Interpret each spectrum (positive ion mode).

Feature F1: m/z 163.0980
[163.0979, 760] C8H11N4+ precursor
[140.0819, 160]
[136.0870, 331] C7H10N3+
[123.0792, 223] C6H9N3+•
[122.0714, 999] C6H8N3+
[121.0761, 45] C7H9N2+
[97.0761, 111] C5H9N2+
[95.0605, 105] C5H7N2+
[82.0527, 214]
[81.0449, 287] C4H5N2+
What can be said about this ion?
Ion formula C8H11N4+; adduct and structure open. Confidence 1.00. Elutes at 6.1 min.

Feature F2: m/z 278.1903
[278.1905, 999] C20H24N+ precursor
[233.1327, 390] C18H17+
[218.1092, 60] C17H14+•
[205.1013, 51] C16H13+ (*C=C1c2ccccc2CCc2ccccc21)
[191.0856, 141] C15H11+
[155.0856, 66] C12H11+
[117.0700, 206] C9H9+
[105.0700, 228] C8H9+
[91.0543, 279] C7H7+ benzyl/tropylium
[84.0810, 58] C5H10N+
Annotation?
Level 2: Amitriptyline | C20H23N | [M+H]+ | CN(C)CCC=C1c2ccccc2CCc2ccccc21. Compound class: Benzenoids > Dibenzocycloheptenes. Elutes at 5.8 min.

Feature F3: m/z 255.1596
[255.1597, 118] C14H23O4+ precursor
[195.1383, 999] C12H19O2+
[167.1435, 76] C11H19O+
[151.1485, 107] C11H19+
[149.1328, 111] C11H17+
[139.0754, 117] C8H11O2+
[137.0963, 44] C9H13O+
[135.0807, 47] C9H11O+
[109.1014, 182] C8H13+
[95.0856, 53] C7H11+
What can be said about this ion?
Ion formula C14H23O4+; adduct and structure open. Confidence 0.99. Elutes at 5.4 min.

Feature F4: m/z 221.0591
[221.0591, 999] C10H10ClN4+ precursor
[186.0901, 353] C10H10N4+•
[185.0823, 125] C10H9N4+
[157.0175, 15]
[108.0685, 33]
[90.9767, 75]
What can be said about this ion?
C10H10ClN4+; most likely C10H9ClN4 as [M+H]+. No structure assigned. Confidence 0.97. Elutes at 2.4 min.
Candidates for C10H9ClN4 [M+H]+, with the chance of each: 4-N-(6-chloropyridazin-3-yl)benzene-1,4-diamine, Nc1ccc(Nc2ccc(Cl)nn2)cc1 0.17 | 4-N-(5-chloropyrimidin-2-yl)benzene-1,4-diamine, Nc1ccc(Nc2ncc(Cl)cn2)cc1 0.04 | Nc1ccc(Nc2nccc(Cl)n2)cc1 (in silico) 0.03 | something else 0.76

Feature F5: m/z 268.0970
[268.0972, 999] C16H14NO3+ precursor
[240.1018, 11] C15H14NO2+
[212.1072, 117] C14H14NO+
[184.1123, 49] C13H14N+
What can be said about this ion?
Ion formula C16H14NO3+; adduct and structure open. Class: Coumarins and derivatives. Confidence 1.00. Elutes at 5.6 min.
Candidates, with the chance of each: Coumarin 343, O=C(O)c1cc2cc3c4c(c2oc1=O)CCCN4CCC3 as [M+H-H2O]+ 0.30 | Cc1cc(=O)oc2c1c(=O)n1c3c(cccc23)CCC1 as [M+H]+ 0.04 | something else 0.66

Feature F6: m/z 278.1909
[278.1906, 999] C20H24N+ precursor
[233.1328, 366] C18H17+
[218.1095, 67] C17H14+•
[205.1014, 50] C16H13+ (*C=C1c2ccccc2CCc2ccccc21)
[191.0856, 125] C15H11+
[155.0858, 74] C12H11+
[117.0700, 205] C9H9+
[105.0700, 227] C8H9+
[91.0543, 270] C7H7+ benzyl/tropylium
[84.0810, 60] C5H10N+
Best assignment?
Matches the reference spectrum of Amitriptyline. Formula C20H23N, ion [M+H]+, structure CN(C)CCC=C1c2ccccc2CCc2ccccc21. Elutes at 5.5 min.

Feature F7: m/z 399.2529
[381.3106, 100]
[358.1521, 123]
[299.1624, 390] C12H28O6P+ (*OP(=O)(OCCOCCCC)OCCOCCCC)
[199.0732, 999] C6H16O5P+
[172.1422, 58]
[143.0105, 166] C2H8O5P+
[124.9997, 60] C2H6O4P+
[101.0962, 324] C6H13O+ (*CCOCCCC)
[98.9843, 136] H4O4P+
[83.0858, 256] C6H11+
Annotation?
Tri(butoxyethyl)phosphate, CCCCOCCOP(=O)(OCCOCCCC)OCCOCCCC; C18H39O7P, [M+H]+. No standard was run. Class: Organic phosphoric acids and derivatives. Confidence 0.93. Elutes at 6.1 min.
Candidates for C18H39O7P [M+H]+, with the chance of each: Tri(butoxyethyl)phosphate, CCCCOCCOP(=O)(OCCOCCCC)OCCOCCCC 0.93 | something else 0.07

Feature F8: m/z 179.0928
[179.0929, 240] C8H11N4O+ precursor
[138.1027, 73]
[138.0663, 95] C6H8N3O+
[137.0823, 999] C6H9N4+
[120.0557, 49] C6H6N3+
[110.0713, 50] C5H8N3+
[97.0398, 46] C4H5N2O+
[96.0556, 50] C4H6N3+
[95.0604, 194] C5H7N2+
What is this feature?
Ion formula C8H11N4O+; adduct and structure open. Confidence 1.00. Elutes at 6.1 min.

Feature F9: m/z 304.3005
[304.3002, 999] C21H38N+ precursor
[212.2376, 218] C14H30N+
[91.0543, 403] C7H7+
Best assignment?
[M]+ of C21H38N: Benzododecinium, CCCCCCCCCCCC[N+](C)(C)Cc1ccccc1, or an isomer much like it. Class: Benzene and substituted derivatives. Confidence 0.97. Elutes at 5.4 min.
Candidates for C21H38N [M]+, with the chance of each: Benzododecinium, CCCCCCCCCCCC[N+](C)(C)Cc1ccccc1 0.97 | something else 0.03

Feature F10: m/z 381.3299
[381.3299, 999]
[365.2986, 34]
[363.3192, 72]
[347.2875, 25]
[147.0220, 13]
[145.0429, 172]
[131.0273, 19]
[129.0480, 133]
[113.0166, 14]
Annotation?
Not annotated. Elutes at 5.8 min.

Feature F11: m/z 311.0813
[311.0810, 999] C12H15N4O4S+ precursor
[245.1035, 175] C12H13N4O2+
[218.0232, 100] C6H8N3O4S+ (*S(=O)(=O)Nc1cc(OC)nc(OC)n1)
[173.0588, 26]
[156.0769, 577] C6H10N3O2+ (*Nc1cc(OC)nc(OC)n1)
[156.0114, 519] C6H6NO2S+ (*S(=O)(=O)c1ccc(N)cc1)
[155.0687, 37]
[110.0599, 24] C6H8NO+
[108.0444, 236] C6H6NO+
[92.0495, 95] C6H6N+ (*c1ccc(N)cc1)
Identity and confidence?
Level 2: Sulfadimethoxine | C12H14N4O4S | [M+H]+ | COc1cc(NS(=O)(=O)c2ccc(N)cc2)nc(OC)n1. Elutes at 4.4 min.

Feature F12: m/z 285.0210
[285.0210, 196] C10H10ClN4O2S+ precursor
[156.0115, 999] C6H6NO2S+ (*S(=O)(=O)c1ccc(N)cc1)
[108.0444, 322] C6H6NO+
[92.0496, 131] C6H6N+ (*c1ccc(N)cc1)
What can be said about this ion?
[M+H]+, C10H9ClN4O2S, Nc1ccc(S(=O)(=O)Nc2ccc(Cl)nn2)cc1, Sulfachloropyridazine [level 2]. Elutes at 3.8 min.

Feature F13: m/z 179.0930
[179.0930, 255] C8H11N4O+ precursor
[138.1026, 65]
[138.0663, 83] C6H8N3O+
[137.0823, 999] C6H9N4+
[120.0557, 65] C6H6N3+
[110.0713, 55] C5H8N3+
[97.0397, 44] C4H5N2O+
[96.0557, 61] C4H6N3+
[95.0604, 220] C5H7N2+
Annotation?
Ion formula C8H11N4O+; adduct and structure open. Confidence 0.96. Elutes at 6.2 min.

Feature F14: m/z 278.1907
[278.1906, 999] C20H24N+ precursor
[233.1328, 420] C18H17+
[218.1093, 66] C17H14+•
[205.1013, 60] C16H13+ (*C=C1c2ccccc2CCc2ccccc21)
[191.0856, 148] C15H11+
[155.0856, 78] C12H11+
[117.0699, 230] C9H9+
[105.0700, 248] C8H9+
[91.0543, 296] C7H7+ benzyl/tropylium
[84.0809, 71] C5H10N+
Annotation?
Putatively Amitriptyline (C20H23N, [M+H]+): c12ccccc1CCc1ccccc1C2=CCCN(C)C. Elutes at 5.0 min.

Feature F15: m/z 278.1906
[278.1905, 999] C20H24N+ precursor
[233.1327, 367] C18H17+
[218.1093, 54] C17H14+•
[205.1013, 44] C16H13+ (*C=C1c2ccccc2CCc2ccccc21)
[191.0856, 112] C15H11+
[155.0854, 60] C12H11+
[117.0699, 203] C9H9+
[105.0699, 203] C8H9+
[91.0543, 257] C7H7+ benzyl/tropylium
[84.0809, 61] C5H10N+
Best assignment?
C20H23N, seen as [M+H]+. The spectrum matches Amitriptyline, CN(C)CCC=C1c2ccccc2CCc2ccccc21 (MSI level 2). Compound class: Dibenzocycloheptenes. Elutes at 5.9 min.

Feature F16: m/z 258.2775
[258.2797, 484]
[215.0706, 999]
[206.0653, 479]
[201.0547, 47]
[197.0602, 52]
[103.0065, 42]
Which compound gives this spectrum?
Unknown. Elutes at 5.6 min.

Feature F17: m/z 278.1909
[278.1907, 999] C20H24N+ precursor
[233.1328, 390] C18H17+
[218.1094, 64] C17H14+•
[205.1013, 56] C16H13+ (*C=C1c2ccccc2CCc2ccccc21)
[191.0856, 123] C15H11+
[155.0856, 68] C12H11+
[117.0700, 204] C9H9+
[105.0700, 222] C8H9+
[91.0543, 251] C7H7+ benzyl/tropylium
[84.0810, 59] C5H10N+
Which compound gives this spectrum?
Putatively Amitriptyline (C20H23N, [M+H]+): CN(C)CCC=C1c2ccccc2CCc2ccccc21. (Benzenoids > Dibenzocycloheptenes). Elutes at 5.2 min.

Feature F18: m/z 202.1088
[202.1087, 358] C10H12N5+ precursor
[179.0929, 163]
[161.0824, 999] C8H9N4+
[134.0714, 57] C7H8N3+
[121.0638, 59]
[120.0558, 267] C6H6N3+
[93.0448, 61] C5H5N2+
[79.0294, 54] C4H3N2+
Which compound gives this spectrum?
Ion formula C10H12N5+; adduct and structure open. Confidence 0.99. Elutes at 6.2 min.

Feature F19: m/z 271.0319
[271.0320, 137] C9H11N4O2S2+ precursor
[156.0114, 999] C6H6NO2S+ (*S(=O)(=O)c1ccc(N)cc1)
[108.0444, 323] C6H6NO+
[92.0495, 203] C6H6N+ (*c1ccc(N)cc1)
What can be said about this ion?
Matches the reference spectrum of sulfamethizole. Formula C9H10N4O2S2, ion [M+H]+, structure Cc1nnc(NS(=O)(=O)c2ccc(N)cc2)s1. Elutes at 3.3 min.

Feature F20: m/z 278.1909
[278.1906, 999] C20H24N+ precursor
[233.1328, 378] C18H17+
[218.1093, 61] C17H14+•
[205.1014, 50] C16H13+ (*C=C1c2ccccc2CCc2ccccc21)
[191.0856, 132] C15H11+
[155.0857, 68] C12H11+
[117.0700, 204] C9H9+
[105.0700, 221] C8H9+
[91.0543, 270] C7H7+ benzyl/tropylium
[84.0810, 61] C5H10N+
What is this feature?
[M+H]+, C20H23N, CN(C)CCC=C1c2ccccc2CCc2ccccc21, Amitriptyline [level 2]. Elutes at 5.3 min.

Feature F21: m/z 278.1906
[278.1904, 999] C20H24N+ precursor
[233.1327, 395] C18H17+
[218.1097, 99] C17H14+•
[205.1015, 52] C16H13+ (*C=C1c2ccccc2CCc2ccccc21)
[191.0855, 147] C15H11+
[155.0857, 73] C12H11+
[117.0700, 236] C9H9+
[105.0701, 280] C8H9+
[91.0543, 310] C7H7+ benzyl/tropylium
[84.0808, 67] C5H10N+
What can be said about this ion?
Neutral formula C20H23N ([M+H]+); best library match Amitriptyline, SMILES c1cccc2c1C(=CCCN(C)C)c1ccccc1CC2. Elutes at 6.2 min.

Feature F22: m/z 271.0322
[271.0322, 143] C9H11N4O2S2+ precursor
[156.0115, 999] C6H6NO2S+ (*S(=O)(=O)c1ccc(N)cc1)
[108.0445, 324] C6H6NO+
[92.0496, 127] C6H6N+ (*c1ccc(N)cc1)
Identity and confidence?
Neutral formula C9H10N4O2S2 ([M+H]+); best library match sulfamethizole, SMILES Cc1nnc(NS(=O)(=O)c2ccc(N)cc2)s1. Class: Benzene and substituted derivatives. Elutes at 3.4 min.

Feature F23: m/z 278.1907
[278.1907, 999] C20H24N+ precursor
[233.1328, 396] C18H17+
[218.1094, 74] C17H14+•
[205.1013, 50] C16H13+ (*C=C1c2ccccc2CCc2ccccc21)
[191.0857, 123] C15H11+
[155.0857, 66] C12H11+
[117.0700, 226] C9H9+
[105.0700, 233] C8H9+
[91.0543, 282] C7H7+ benzyl/tropylium
[84.0810, 72] C5H10N+
Which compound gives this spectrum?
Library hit: Amitriptyline; C20H23N; [M+H]+; CN(C)CCC=C1c2ccccc2CCc2ccccc21. Elutes at 5.4 min.

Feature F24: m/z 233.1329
[233.1329, 999] C18H17+ precursor
[218.1094, 125] C17H14+•
[205.1015, 101] C16H13+
[204.0936, 42] C16H12+•
[191.0857, 116] C15H11+
[178.0780, 28]
[155.0857, 78] C12H11+
[117.0700, 146] C9H9+
[105.0700, 173] C8H9+
[91.0543, 327] C7H7+
What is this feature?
Ion formula C18H17+; adduct and structure open. May be an in-source fragment. Confidence 1.00. Elutes at 5.0 min.

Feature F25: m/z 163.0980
[163.0980, 828] C8H11N4+ precursor
[140.0819, 188]
[136.0870, 301] C7H10N3+
[123.0792, 225] C6H9N3+•
[122.0714, 999] C6H8N3+
[121.0758, 42] C7H9N2+
[97.0761, 120] C5H9N2+
[95.0605, 100] C5H7N2+
[82.0527, 241]
[81.0449, 271] C4H5N2+
What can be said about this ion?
Ion formula C8H11N4+; adduct and structure open. Confidence 1.00. Elutes at 6.1 min.

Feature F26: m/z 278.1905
[278.1905, 999] C20H24N+ precursor
[233.1326, 378] C18H17+
[218.1093, 54] C17H14+•
[205.1014, 55] C16H13+ (*C=C1c2ccccc2CCc2ccccc21)
[191.0855, 126] C15H11+
[155.0855, 66] C12H11+
[117.0699, 204] C9H9+
[105.0699, 221] C8H9+
[91.0543, 247] C7H7+ benzyl/tropylium
[84.0810, 54] C5H10N+
Identity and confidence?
Level 2: Amitriptyline | C20H23N | [M+H]+ | CN(C)CCC=C1c2ccccc2CCc2ccccc21. Compound class: Benzenoids > Dibenzocycloheptenes. Elutes at 6.0 min.

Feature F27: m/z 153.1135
[153.1135, 822] C7H13N4+ precursor
[136.0871, 318] C7H10N3+
[126.1026, 54] C6H12N3+
[112.0870, 999] C5H10N3+
[111.0914, 270] C6H11N2+
[111.0793, 689]
[110.0714, 499] C5H8N3+
[109.0762, 67] C6H9N2+
[95.0605, 191] C5H7N2+
[85.0762, 147] C4H9N2+
What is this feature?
Ion formula C7H13N4+; adduct and structure open. Confidence 1.00. Elutes at 6.2 min.

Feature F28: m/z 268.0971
[268.0973, 999] C16H14NO3+ precursor
[240.1026, 13] C15H14NO2+
[212.1073, 122] C14H14NO+
[184.1122, 46] C13H14N+
[90.9767, 9]
Annotation?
Ion formula C16H14NO3+; adduct and structure open. Confidence 1.00. Elutes at 5.7 min.
Candidates, with the chance of each: Coumarin 343, O=C(O)c1cc2cc3c4c(c2oc1=O)CCCN4CCC3 as [M+H-H2O]+ 0.30 | Cc1cc(=O)oc2c1c(=O)n1c3c(cccc23)CCC1 as [M+H]+ 0.04 | something else 0.66

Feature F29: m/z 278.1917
[278.1908, 999] C20H24N+ precursor
[233.1329, 431] C18H17+
[218.1098, 52] C17H14+•
[205.1014, 58] C16H13+ (*C=C1c2ccccc2CCc2ccccc21)
[191.0858, 115] C15H11+
[155.0857, 83] C12H11+
[117.0700, 220] C9H9+
[105.0701, 211] C8H9+
[91.0544, 271] C7H7+ benzyl/tropylium
[84.0809, 64] C5H10N+
Best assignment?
[M+H]+ of Amitriptyline (C20H23N); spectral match. CN(C)CCC=C1c2ccccc2CCc2ccccc21. Elutes at 5.7 min.

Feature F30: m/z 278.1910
[278.1907, 999] C20H24N+ precursor
[233.1328, 380] C18H17+
[218.1094, 48] C17H14+•
[205.1016, 60] C16H13+ (*C=C1c2ccccc2CCc2ccccc21)
[191.0857, 131] C15H11+
[155.0858, 70] C12H11+
[117.0700, 202] C9H9+
[105.0700, 212] C8H9+
[91.0544, 279] C7H7+ benzyl/tropylium
[84.0810, 62] C5H10N+
What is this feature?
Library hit: Amitriptyline; C20H23N; [M+H]+; c12ccccc1CCc1ccccc1C2=CCCN(C)C. (Benzenoids > Dibenzocycloheptenes). Elutes at 5.6 min.

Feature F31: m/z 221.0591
[221.0591, 999] C10H10ClN4+ precursor
[186.0901, 378] C10H10N4+•
[185.0823, 130] C10H9N4+
[108.0682, 48] C6H8N2+•
[90.9767, 99]
What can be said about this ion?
C10H10ClN4+; most likely C10H9ClN4 as [M+H]+. No structure assigned. Confidence 0.97. Elutes at 3.7 min.
Candidates for C10H9ClN4 [M+H]+, with the chance of each: 4-N-(6-chloropyridazin-3-yl)benzene-1,4-diamine, Nc1ccc(Nc2ccc(Cl)nn2)cc1 0.15 | 4-N-(5-chloropyrimidin-2-yl)benzene-1,4-diamine, Nc1ccc(Nc2ncc(Cl)cn2)cc1 0.04 | Nc1ccc(Nc2nccc(Cl)n2)cc1 (in silico) 0.03 | something else 0.78

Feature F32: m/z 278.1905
[278.1906, 999] C20H24N+ precursor
[233.1326, 391] C18H17+
[218.1094, 53] C17H14+•
[205.1012, 60] C16H13+ (*C=C1c2ccccc2CCc2ccccc21)
[191.0855, 126] C15H11+
[155.0858, 68] C12H11+
[117.0700, 198] C9H9+
[105.0700, 220] C8H9+
[91.0543, 268] C7H7+ benzyl/tropylium
[84.0811, 50] C5H10N+
Best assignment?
Putatively Amitriptyline (C20H23N, [M+H]+): CN(C)CCC=C1c2ccccc2CCc2ccccc21. Elutes at 6.1 min.

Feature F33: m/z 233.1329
[233.1327, 999] C18H17+ precursor
[218.1087, 126] C17H14+•
[205.1010, 84] C16H13+
[204.0930, 41] C16H12+•
[191.0856, 137] C15H11+
[155.8094, 26]
[155.0852, 46] C12H11+
[117.0698, 156] C9H9+
[105.0700, 220] C8H9+
[91.0544, 342] C7H7+
What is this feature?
Ion formula C18H17+; adduct and structure open. May be an in-source fragment. Confidence 1.00. Elutes at 5.0 min.

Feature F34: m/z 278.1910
[278.1906, 999] C20H24N+ precursor
[233.1328, 399] C18H17+
[218.1093, 65] C17H14+•
[205.1014, 57] C16H13+ (*C=C1c2ccccc2CCc2ccccc21)
[191.0857, 131] C15H11+
[155.0856, 69] C12H11+
[117.0700, 224] C9H9+
[105.0700, 232] C8H9+
[91.0543, 292] C7H7+ benzyl/tropylium
[84.0810, 71] C5H10N+
Which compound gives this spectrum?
[M+H]+, C20H23N, CN(C)CCC=C1c2ccccc2CCc2ccccc21, Amitriptyline [level 2]. Belongs to Benzenoids > Dibenzocycloheptenes. Elutes at 5.1 min.

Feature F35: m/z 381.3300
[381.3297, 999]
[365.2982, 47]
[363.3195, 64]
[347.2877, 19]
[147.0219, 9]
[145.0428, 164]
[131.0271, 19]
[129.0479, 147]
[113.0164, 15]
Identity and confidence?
Not annotated. Elutes at 5.9 min.

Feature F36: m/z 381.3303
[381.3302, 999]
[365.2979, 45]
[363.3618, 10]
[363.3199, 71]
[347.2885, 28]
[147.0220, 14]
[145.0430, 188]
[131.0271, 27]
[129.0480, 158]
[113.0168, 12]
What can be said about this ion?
Not annotated. Elutes at 5.5 min.

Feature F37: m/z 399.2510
[399.2506, 72] C18H40O7P+ precursor
[299.1620, 393] C12H28O6P+ (*OP(=O)(OCCOCCCC)OCCOCCCC)
[199.0731, 999] C6H16O5P+
[143.0105, 158] C2H8O5P+
[125.0000, 55] C2H6O4P+
[101.0962, 390] C6H13O+ (*CCOCCCC)
[98.9843, 148] H4O4P+
[83.0857, 243] C6H11+
What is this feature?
[M+H]+, C18H39O7P, CCCCOCCOP(=O)(OCCOCCCC)OCCOCCCC, Tri(butoxyethyl)phosphate [level 2]. Elutes at 6.0 min.

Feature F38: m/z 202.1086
[202.1087, 413] C10H12N5+ precursor
[179.0928, 184]
[161.0823, 999] C8H9N4+
[138.0665, 41]
[136.0424, 73]
[134.0711, 64] C7H8N3+
[121.0636, 81]
[120.0557, 321] C6H6N3+
[93.0447, 70] C5H5N2+
[79.0292, 49] C4H3N2+
What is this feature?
Ion formula C10H12N5+; adduct and structure open. Confidence 0.99. Elutes at 6.1 min.

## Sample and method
Acquired on: Q Exactive
Preparation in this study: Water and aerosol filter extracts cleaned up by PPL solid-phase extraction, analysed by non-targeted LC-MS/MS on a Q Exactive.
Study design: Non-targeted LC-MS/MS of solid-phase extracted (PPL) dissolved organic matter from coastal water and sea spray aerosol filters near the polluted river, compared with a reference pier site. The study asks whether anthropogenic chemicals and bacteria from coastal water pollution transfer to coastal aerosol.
Run type: pooled QC
Title: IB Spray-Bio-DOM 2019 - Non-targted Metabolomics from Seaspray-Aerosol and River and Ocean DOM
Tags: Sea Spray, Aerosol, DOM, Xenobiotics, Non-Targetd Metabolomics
